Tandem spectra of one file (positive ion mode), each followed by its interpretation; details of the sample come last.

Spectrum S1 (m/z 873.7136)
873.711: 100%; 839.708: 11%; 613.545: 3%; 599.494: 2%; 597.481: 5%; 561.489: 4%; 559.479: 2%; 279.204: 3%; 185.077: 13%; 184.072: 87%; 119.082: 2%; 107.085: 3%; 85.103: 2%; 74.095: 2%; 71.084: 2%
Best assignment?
Unknown.

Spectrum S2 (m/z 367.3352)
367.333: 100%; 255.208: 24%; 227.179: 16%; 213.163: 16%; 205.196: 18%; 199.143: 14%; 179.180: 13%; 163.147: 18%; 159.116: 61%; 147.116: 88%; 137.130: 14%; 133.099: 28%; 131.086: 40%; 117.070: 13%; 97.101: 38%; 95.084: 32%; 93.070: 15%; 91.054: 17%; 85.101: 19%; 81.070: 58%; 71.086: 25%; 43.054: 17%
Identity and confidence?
The ion is C27H43+. Likely class: Steroids and steroid derivatives.
Peak assignments: 43.054 = C3H7+; 71.086 = C5H11+; 81.070 = C6H9+; 85.101 = C6H13+; 91.054 = C7H7+; 93.070 = C7H9+; 97.101 = C7H13+; 117.070 = C9H9+; 131.086 = C10H11+; 147.116 = C11H15+; 159.116 = C12H15+; 163.147 = C12H19+; 179.180 = C13H23+; 205.196 = C15H25+; 213.163 = C16H21+; 227.179 = C17H23+; 255.208 = C19H27+; 367.333 = C27H43+ (precursor)
Ranked candidates: CC(C)CCCC(C)C1CCC2C3=CC=C4C=CCCC4(C)C3CCC21C as [M+H]+, p=0.14; 7alpha-Hydroxycholesterol, CC(C)CCCC(C)C1CCC2C3C(O)C=C4CC(O)CCC4(C)C3CCC12C as [M+H-2H2O]+, p=0.04; other, p=0.82

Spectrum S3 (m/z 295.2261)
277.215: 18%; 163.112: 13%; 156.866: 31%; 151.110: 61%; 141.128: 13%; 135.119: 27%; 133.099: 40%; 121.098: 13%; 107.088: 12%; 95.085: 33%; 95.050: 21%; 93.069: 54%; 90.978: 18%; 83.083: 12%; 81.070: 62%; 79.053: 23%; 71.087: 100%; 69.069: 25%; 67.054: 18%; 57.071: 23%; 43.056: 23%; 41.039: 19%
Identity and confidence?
The ion is C18H31O3+.
Peak assignments: 41.039 = C3H5+; 57.071 = C4H9+; 67.054 = C5H7+; 69.069 = C5H9+; 71.087 = C5H11+; 81.070 = C6H9+; 93.069 = C7H9+; 95.050 = C6H7O+; 95.085 = C7H11+; 141.128 = C9H17O+; 151.110 = C10H15O+; 163.112 = C11H15O+; 277.215 = C18H29O2+ loss of H2O

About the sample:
Sample origin: Homo sapiens
Instrument: 6545 Q-TOF LC/MS
Study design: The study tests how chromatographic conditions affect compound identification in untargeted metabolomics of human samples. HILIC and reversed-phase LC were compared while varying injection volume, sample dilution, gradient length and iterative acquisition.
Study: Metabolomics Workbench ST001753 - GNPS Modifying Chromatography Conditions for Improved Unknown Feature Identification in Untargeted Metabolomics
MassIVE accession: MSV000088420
